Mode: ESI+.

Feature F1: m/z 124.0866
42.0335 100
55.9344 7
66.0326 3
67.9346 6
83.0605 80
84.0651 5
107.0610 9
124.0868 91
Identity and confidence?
The ion is C6H10N3+. RT 10.7 min.
Fragment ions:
  42.0335 = C2H4N+ loss of C4H6N2
  83.0605 = C4H7N2+ loss of C2H3N
  107.0610 = C6H7N2+ loss of NH3
  124.0868 = C6H10N3+ precursor

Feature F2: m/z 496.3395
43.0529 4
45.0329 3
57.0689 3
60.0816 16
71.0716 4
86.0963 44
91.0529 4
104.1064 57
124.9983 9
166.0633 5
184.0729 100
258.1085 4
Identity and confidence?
Fragments are those of a lysophosphatidylcholine. Mass fits LPC 16:0, C24H50NO7P, as [M+H]+. RT 10.7 min.
Fragment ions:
  60.0816 = C3H10N+
  86.0963 = C5H12N+
  104.1064 = C5H14NO+
  166.0633 = C5H13NO3P+
  184.0729 = C5H15NO4P+

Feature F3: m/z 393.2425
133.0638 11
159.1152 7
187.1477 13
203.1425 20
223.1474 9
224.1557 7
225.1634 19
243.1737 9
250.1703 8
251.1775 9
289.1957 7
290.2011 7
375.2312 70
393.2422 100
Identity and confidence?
Tentative composition C26H33O3+. RT 10.7 min.
Fragment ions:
  133.0638 = C9H9O+
  187.1477 = C14H19+
  203.1425 = C14H19O+ loss of C12H14O2
  223.1474 = C17H19+ loss of C9H14O3
  224.1557 = C17H20+•
  225.1634 = C17H21+ loss of C9H12O3
  243.1737 = C17H23O+ loss of C9H10O2
  250.1703 = C19H22+•
  251.1775 = C19H23+ loss of C7H10O3
  289.1957 = C22H25+ loss of C4H8O3
  375.2312 = C26H31O2+ loss of H2O
  393.2422 = C26H33O3+ precursor

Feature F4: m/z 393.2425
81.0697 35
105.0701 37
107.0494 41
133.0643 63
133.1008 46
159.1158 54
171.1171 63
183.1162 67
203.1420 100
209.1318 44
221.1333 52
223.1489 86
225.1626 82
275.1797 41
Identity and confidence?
Tentative composition C26H33O3+. RT 10.7 min.
Fragment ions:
  81.0697 = C6H9+
  105.0701 = C8H9+
  107.0494 = C7H7O+
  133.0643 = C9H9O+
  133.1008 = C10H13+
  159.1158 = C12H15+
  171.1171 = C13H15+
  183.1162 = C14H15+
  203.1420 = C14H19O+ loss of C12H14O2
  209.1318 = C16H17+ loss of C10H16O3
  223.1489 = C17H19+ loss of C9H14O3
  225.1626 = C17H21+ loss of C9H12O3
  275.1797 = C21H23+ loss of C5H10O3

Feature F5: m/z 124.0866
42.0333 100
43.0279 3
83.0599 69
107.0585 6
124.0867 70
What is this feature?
The ion is C6H10N3+. RT 10.7 min.
Fragment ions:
  42.0333 = C2H4N+ loss of C4H6N2
  83.0599 = C4H7N2+ loss of C2H3N
  124.0867 = C6H10N3+ precursor

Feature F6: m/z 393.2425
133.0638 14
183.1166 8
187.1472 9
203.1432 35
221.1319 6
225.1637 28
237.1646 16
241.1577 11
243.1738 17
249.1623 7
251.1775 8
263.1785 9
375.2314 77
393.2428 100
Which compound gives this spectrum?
Tentative composition C26H33O3+. RT 10.8 min.
Fragment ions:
  133.0638 = C9H9O+
  183.1166 = C14H15+
  187.1472 = C14H19+
  203.1432 = C14H19O+ loss of C12H14O2
  221.1319 = C17H17+ loss of C9H16O3
  225.1637 = C17H21+ loss of C9H12O3
  237.1646 = C18H21+ loss of C8H12O3
  241.1577 = C17H21O+ loss of C9H12O2
  243.1738 = C17H23O+ loss of C9H10O2
  249.1623 = C19H21+ loss of C7H12O3
  251.1775 = C19H23+ loss of C7H10O3
  263.1785 = C20H23+ loss of C6H10O3
  375.2314 = C26H31O2+ loss of H2O
  393.2428 = C26H33O3+ precursor

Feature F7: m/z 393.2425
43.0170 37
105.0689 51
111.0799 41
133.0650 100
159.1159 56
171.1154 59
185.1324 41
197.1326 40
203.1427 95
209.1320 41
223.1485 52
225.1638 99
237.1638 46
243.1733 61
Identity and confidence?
Tentative composition C26H33O3+. RT 10.8 min.
Fragment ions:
  43.0170 = C2H3O+
  105.0689 = C8H9+
  111.0799 = C7H11O+
  133.0650 = C9H9O+
  159.1159 = C12H15+
  171.1154 = C13H15+
  185.1324 = C14H17+
  197.1326 = C15H17+ loss of C11H16O3
  203.1427 = C14H19O+ loss of C12H14O2
  209.1320 = C16H17+ loss of C10H16O3
  223.1485 = C17H19+ loss of C9H14O3
  225.1638 = C17H21+ loss of C9H12O3
  237.1638 = C18H21+ loss of C8H12O3
  243.1733 = C17H23O+ loss of C9H10O2

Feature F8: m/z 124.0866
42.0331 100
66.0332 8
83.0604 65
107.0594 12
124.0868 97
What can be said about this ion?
The ion is C6H10N3+. RT 10.8 min.
Fragment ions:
  42.0331 = C2H4N+ loss of C4H6N2
  66.0332 = C4H4N+ loss of C2H6N2
  83.0604 = C4H7N2+ loss of C2H3N
  107.0594 = C6H7N2+ loss of NH3
  124.0868 = C6H10N3+ precursor

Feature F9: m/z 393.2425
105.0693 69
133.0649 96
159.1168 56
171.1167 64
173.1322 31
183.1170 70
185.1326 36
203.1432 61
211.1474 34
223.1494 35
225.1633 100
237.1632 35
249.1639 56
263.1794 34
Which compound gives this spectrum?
Tentative composition C26H33O3+. RT 10.8 min.
Fragment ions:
  105.0693 = C8H9+
  133.0649 = C9H9O+
  159.1168 = C12H15+
  171.1167 = C13H15+
  173.1322 = C13H17+
  183.1170 = C14H15+
  185.1326 = C14H17+
  203.1432 = C14H19O+ loss of C12H14O2
  211.1474 = C16H19+ loss of C10H14O3
  225.1633 = C17H21+ loss of C9H12O3
  237.1632 = C18H21+ loss of C8H12O3
  249.1639 = C19H21+ loss of C7H12O3
  263.1794 = C20H23+ loss of C6H10O3

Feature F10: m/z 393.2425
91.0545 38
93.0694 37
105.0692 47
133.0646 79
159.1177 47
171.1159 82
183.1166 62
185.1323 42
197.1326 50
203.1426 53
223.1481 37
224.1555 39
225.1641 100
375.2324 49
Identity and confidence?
Tentative composition C26H33O3+. RT 10.8 min.
Fragment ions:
  91.0545 = C7H7+
  93.0694 = C7H9+
  105.0692 = C8H9+
  133.0646 = C9H9O+
  171.1159 = C13H15+
  183.1166 = C14H15+
  185.1323 = C14H17+
  197.1326 = C15H17+ loss of C11H16O3
  203.1426 = C14H19O+ loss of C12H14O2
  223.1481 = C17H19+ loss of C9H14O3
  224.1555 = C17H20+•
  225.1641 = C17H21+ loss of C9H12O3
  375.2324 = C26H31O2+ loss of H2O

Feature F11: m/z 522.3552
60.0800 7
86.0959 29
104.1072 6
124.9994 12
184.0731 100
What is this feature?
[M+H]+ of LPC 18:1, C26H52NO7P (rule-based lipid annotation). Double-bond position and branching are not determined. RT 10.8 min.
Fragment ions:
  60.0800 = C3H10N+
  86.0959 = C5H12N+
  104.1072 = C5H14NO+
  124.9994 = C2H6O4P+
  184.0731 = C5H15NO4P+

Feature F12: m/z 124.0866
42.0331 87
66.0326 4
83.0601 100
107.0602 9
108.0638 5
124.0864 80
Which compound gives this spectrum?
The ion is C6H10N3+. RT 10.8 min.
Fragment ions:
  42.0331 = C2H4N+ loss of C4H6N2
  83.0601 = C4H7N2+ loss of C2H3N
  107.0602 = C6H7N2+ loss of NH3
  124.0864 = C6H10N3+ precursor

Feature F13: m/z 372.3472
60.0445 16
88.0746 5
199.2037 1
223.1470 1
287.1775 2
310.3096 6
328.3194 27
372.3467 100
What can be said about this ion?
Tentative composition C22H46NO3+. RT 10.8 min.
Fragment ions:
  60.0445 = C2H6NO+
  88.0746 = C4H10NO+
  310.3096 = C20H40NO+ loss of C2H6O2
  328.3194 = C20H42NO2+ loss of C2H4O
  372.3467 = C22H46NO3+ precursor

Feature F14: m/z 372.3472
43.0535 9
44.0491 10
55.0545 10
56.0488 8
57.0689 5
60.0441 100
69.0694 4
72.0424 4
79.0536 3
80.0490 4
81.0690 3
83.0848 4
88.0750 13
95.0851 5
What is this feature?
Ion C22H46NO3+, likely [M+H]+ of C22H45NO3; structure open. RT 10.8 min.
Fragment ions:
  43.0535 = C3H7+
  44.0491 = C2H6N+
  55.0545 = C4H7+
  56.0488 = C3H6N+
  57.0689 = C4H9+
  60.0441 = C2H6NO+
  69.0694 = C5H9+
  80.0490 = C5H6N+
  83.0848 = C6H11+
  88.0750 = C4H10NO+
  95.0851 = C7H11+

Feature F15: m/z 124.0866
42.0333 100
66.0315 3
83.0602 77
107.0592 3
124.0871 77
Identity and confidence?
The ion is C6H10N3+. RT 10.9 min.
Fragment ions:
  42.0333 = C2H4N+ loss of C4H6N2
  83.0602 = C4H7N2+ loss of C2H3N
  124.0871 = C6H10N3+ precursor

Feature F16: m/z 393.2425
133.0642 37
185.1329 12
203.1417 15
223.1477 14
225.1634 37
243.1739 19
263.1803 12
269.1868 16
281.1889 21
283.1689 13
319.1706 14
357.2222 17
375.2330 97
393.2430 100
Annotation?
Tentative composition C26H33O3+. RT 10.9 min.
Fragment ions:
  133.0642 = C9H9O+
  185.1329 = C14H17+
  203.1417 = C14H19O+ loss of C12H14O2
  223.1477 = C17H19+ loss of C9H14O3
  225.1634 = C17H21+ loss of C9H12O3
  243.1739 = C17H23O+ loss of C9H10O2
  263.1803 = C20H23+ loss of C6H10O3
  281.1889 = C20H25O+ loss of C6H8O2
  283.1689 = C19H23O2+ loss of C7H10O
  357.2222 = C26H29O+ loss of 2 H2O
  375.2330 = C26H31O2+ loss of H2O
  393.2430 = C26H33O3+ precursor

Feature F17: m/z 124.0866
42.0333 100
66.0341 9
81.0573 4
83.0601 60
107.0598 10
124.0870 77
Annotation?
The ion is C6H10N3+. RT 10.9 min.
Fragment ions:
  42.0333 = C2H4N+ loss of C4H6N2
  66.0341 = C4H4N+ loss of C2H6N2
  83.0601 = C4H7N2+ loss of C2H3N
  107.0598 = C6H7N2+ loss of NH3
  124.0870 = C6H10N3+ precursor

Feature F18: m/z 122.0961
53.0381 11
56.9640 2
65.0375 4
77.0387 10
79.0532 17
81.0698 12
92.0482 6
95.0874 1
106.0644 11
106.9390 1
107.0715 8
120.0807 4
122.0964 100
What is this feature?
The ion is C8H12N+. Likely class: Pyridines and derivatives. RT 10.9 min.
Fragment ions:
  53.0381 = C4H5+ loss of C4H7N
  65.0375 = C5H5+ loss of C3H7N
  77.0387 = C6H5+ loss of C2H7N
  79.0532 = C6H7+ loss of C2H5N
  81.0698 = C6H9+ loss of C2H3N
  106.0644 = C7H8N+ loss of CH4
  122.0964 = C8H12N+ precursor

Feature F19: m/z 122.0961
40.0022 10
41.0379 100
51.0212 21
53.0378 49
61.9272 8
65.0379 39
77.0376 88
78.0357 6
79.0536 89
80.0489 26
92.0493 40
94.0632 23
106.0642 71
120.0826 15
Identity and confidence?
Ion C8H12N+, likely [M+H]+ of C8H11N; structure open. Likely class: Pyridines and derivatives. RT 10.9 min.
Fragment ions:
  41.0379 = C3H5+ loss of C5H7N
  53.0378 = C4H5+ loss of C4H7N
  65.0379 = C5H5+ loss of C3H7N
  77.0376 = C6H5+ loss of C2H7N
  79.0536 = C6H7+ loss of C2H5N
  80.0489 = C5H6N+ loss of C3H6
  92.0493 = C6H6N+ loss of C2H6
  106.0642 = C7H8N+ loss of CH4
Chance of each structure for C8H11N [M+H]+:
  2,4,6-Trimethylpyridine, Cc1cc(C)nc(C)c1: 28%
  2,3,6-trimethylpyridine, Cc1ccc(C)c(C)n1: 6%
  2,3,5-Trimethylpyridine, Cc1cnc(C)c(C)c1: 4%
  none of these: 62%

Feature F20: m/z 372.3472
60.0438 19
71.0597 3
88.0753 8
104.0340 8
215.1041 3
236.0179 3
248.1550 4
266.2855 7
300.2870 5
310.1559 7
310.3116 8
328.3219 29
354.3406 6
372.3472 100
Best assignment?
The ion is C22H46NO3+. RT 10.9 min.
Fragment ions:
  60.0438 = C2H6NO+
  88.0753 = C4H10NO+
  104.0340 = C3H6NO3+
  328.3219 = C20H42NO2+ loss of C2H4O
  372.3472 = C22H46NO3+ precursor

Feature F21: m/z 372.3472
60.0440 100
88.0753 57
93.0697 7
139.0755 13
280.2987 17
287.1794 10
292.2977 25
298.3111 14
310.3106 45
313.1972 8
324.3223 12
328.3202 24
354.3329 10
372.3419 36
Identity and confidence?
Tentative composition C22H46NO3+. RT 10.9 min.
Fragment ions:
  60.0440 = C2H6NO+
  88.0753 = C4H10NO+
  93.0697 = C7H9+
  139.0755 = C8H11O2+
  280.2987 = C19H38N+ loss of C3H8O3
  292.2977 = C20H38N+ loss of C2H8O3
  298.3111 = C19H40NO+ loss of C3H6O2
  310.3106 = C20H40NO+ loss of C2H6O2
  328.3202 = C20H42NO2+ loss of C2H4O
  372.3419 = C22H46NO3+ precursor

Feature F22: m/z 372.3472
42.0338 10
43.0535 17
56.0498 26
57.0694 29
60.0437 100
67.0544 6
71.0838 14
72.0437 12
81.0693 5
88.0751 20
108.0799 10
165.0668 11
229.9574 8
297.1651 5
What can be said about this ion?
Ion C22H46NO3+, likely [M+H]+ of C22H45NO3; structure open. RT 10.9 min.
Fragment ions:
  42.0338 = C2H4N+
  43.0535 = C3H7+
  56.0498 = C3H6N+
  57.0694 = C4H9+
  60.0437 = C2H6NO+
  67.0544 = C5H7+
  72.0437 = C3H6NO+
  81.0693 = C6H9+
  88.0751 = C4H10NO+
  108.0799 = C7H10N+

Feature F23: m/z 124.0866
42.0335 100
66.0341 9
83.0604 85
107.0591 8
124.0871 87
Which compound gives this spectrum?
The ion is C6H10N3+. RT 10.9 min.
Fragment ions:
  42.0335 = C2H4N+ loss of C4H6N2
  66.0341 = C4H4N+ loss of C2H6N2
  83.0604 = C4H7N2+ loss of C2H3N
  107.0591 = C6H7N2+ loss of NH3
  124.0871 = C6H10N3+ precursor

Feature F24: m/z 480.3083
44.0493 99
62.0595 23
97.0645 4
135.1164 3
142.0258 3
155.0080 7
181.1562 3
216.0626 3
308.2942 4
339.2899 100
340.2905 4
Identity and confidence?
Lipid: LPE 18:1 (C23H46NO7P, [M+H]+). RT 10.9 min.
Fragment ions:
  44.0493 = C2H6N+
  62.0595 = C2H8NO+
  339.2899 = C21H39O3+ loss of C2H8NO4P

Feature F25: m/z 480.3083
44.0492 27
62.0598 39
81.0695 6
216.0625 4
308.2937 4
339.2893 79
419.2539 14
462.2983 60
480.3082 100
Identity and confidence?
LPE 18:1, C23H46NO7P, [M+H]+; lysophosphatidylethanolamine by its class-specific fragments. RT 10.9 min.
Fragment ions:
  44.0492 = C2H6N+
  62.0598 = C2H8NO+
  81.0695 = C6H9+
  216.0625 = C5H15NO6P+
  308.2937 = C20H38NO+ loss of C3H9O6P
  339.2893 = C21H39O3+ loss of C2H8NO4P
  419.2539 = C21H40O6P+ loss of C2H7NO
  462.2983 = C23H45NO6P+ loss of H2O
  480.3082 = C23H47NO7P+ precursor

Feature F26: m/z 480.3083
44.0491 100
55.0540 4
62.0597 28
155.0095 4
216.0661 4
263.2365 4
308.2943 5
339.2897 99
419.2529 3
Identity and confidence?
Lipid: LPE 18:1 (C23H46NO7P, [M+H]+). RT 10.9 min.
Fragment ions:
  44.0491 = C2H6N+
  62.0597 = C2H8NO+
  155.0095 = C3H8O5P+
  263.2365 = C18H31O+
  308.2943 = C20H38NO+ loss of C3H9O6P
  339.2897 = C21H39O3+ loss of C2H8NO4P

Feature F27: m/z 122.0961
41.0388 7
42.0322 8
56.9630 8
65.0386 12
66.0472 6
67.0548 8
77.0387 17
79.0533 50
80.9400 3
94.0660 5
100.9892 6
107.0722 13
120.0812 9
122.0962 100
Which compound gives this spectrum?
Ion C8H12N+, likely [M+H]+ of C8H11N; structure open. Likely class: Pyridines and derivatives. RT 11.0 min.
Fragment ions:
  41.0388 = C3H5+ loss of C5H7N
  65.0386 = C5H5+ loss of C3H7N
  67.0548 = C5H7+ loss of C3H5N
  77.0387 = C6H5+ loss of C2H7N
  79.0533 = C6H7+ loss of C2H5N
  107.0722 = C7H9N+•
  122.0962 = C8H12N+ precursor
Chance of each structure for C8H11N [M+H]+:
  2,4,6-Trimethylpyridine, Cc1cc(C)nc(C)c1: 18%
  2,3,6-trimethylpyridine, Cc1ccc(C)c(C)n1: 6%
  none of these: 76%

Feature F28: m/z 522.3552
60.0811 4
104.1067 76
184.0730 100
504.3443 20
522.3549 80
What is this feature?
Fragments are those of a lysophosphatidylcholine. Mass fits LPC 18:1, C26H52NO7P, as [M+H]+. RT 11.0 min.
Fragment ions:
  104.1067 = C5H14NO+
  184.0730 = C5H15NO4P+
  504.3443 = C26H51NO6P+ loss of H2O
  522.3549 = C26H53NO7P+ precursor

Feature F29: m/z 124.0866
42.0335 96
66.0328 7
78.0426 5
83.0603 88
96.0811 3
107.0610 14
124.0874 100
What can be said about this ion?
The ion is C6H10N3+. RT 11.0 min.
Fragment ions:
  42.0335 = C2H4N+ loss of C4H6N2
  66.0328 = C4H4N+ loss of C2H6N2
  83.0603 = C4H7N2+ loss of C2H3N
  107.0610 = C6H7N2+ loss of NH3
  124.0874 = C6H10N3+ precursor

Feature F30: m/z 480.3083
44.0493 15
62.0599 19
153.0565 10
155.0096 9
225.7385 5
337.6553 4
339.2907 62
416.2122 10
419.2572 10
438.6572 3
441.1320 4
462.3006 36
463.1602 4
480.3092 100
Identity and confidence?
lysophosphatidylethanolamine; LPE 18:1; C23H46NO7P; [M+H]+. RT 11.0 min.
Fragment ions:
  44.0493 = C2H6N+
  62.0599 = C2H8NO+
  153.0565 = C11H7N+•
  155.0096 = C3H8O5P+
  419.2572 = C21H40O6P+ loss of C2H7NO
  480.3092 = C23H47NO7P+ precursor

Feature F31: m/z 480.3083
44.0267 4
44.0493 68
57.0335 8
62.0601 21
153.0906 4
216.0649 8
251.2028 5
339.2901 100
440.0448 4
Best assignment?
lysophosphatidylethanolamine; LPE 18:1; C23H46NO7P; [M+H]+. RT 11.0 min.
Fragment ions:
  44.0493 = C2H6N+
  57.0335 = C3H5O+
  62.0601 = C2H8NO+
  153.0906 = C9H13O2+
  339.2901 = C21H39O3+ loss of C2H8NO4P

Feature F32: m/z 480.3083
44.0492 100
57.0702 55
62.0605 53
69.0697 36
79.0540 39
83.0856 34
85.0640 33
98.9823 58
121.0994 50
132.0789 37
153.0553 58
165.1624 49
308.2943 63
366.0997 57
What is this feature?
Lipid: LPE 18:1 (C23H46NO7P, [M+H]+). Double-bond position and branching are not determined. RT 11.0 min.
Fragment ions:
  44.0492 = C2H6N+
  57.0702 = C4H9+
  62.0605 = C2H8NO+
  69.0697 = C5H9+
  79.0540 = C6H7+
  83.0856 = C6H11+
  85.0640 = C5H9O+
  165.1624 = C12H21+
  308.2943 = C20H38NO+ loss of C3H9O6P

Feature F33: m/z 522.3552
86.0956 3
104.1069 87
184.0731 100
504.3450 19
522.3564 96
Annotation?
Level 3: LPC 18:1 | C26H52NO7P | [M+H]+. RT 11.0 min.
Fragment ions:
  104.1069 = C5H14NO+
  184.0731 = C5H15NO4P+
  504.3450 = C26H51NO6P+ loss of H2O
  522.3564 = C26H53NO7P+ precursor

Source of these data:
Organism or sample type: Aspergillus section Flavi
Acquired on: Agilent Quadrupole Time-of-Flight LC/MS
Time: 7 days
Material: agar culture plugs
Extract: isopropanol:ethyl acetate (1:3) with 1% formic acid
Medium: Czapek yeast agar (CYA)
Study: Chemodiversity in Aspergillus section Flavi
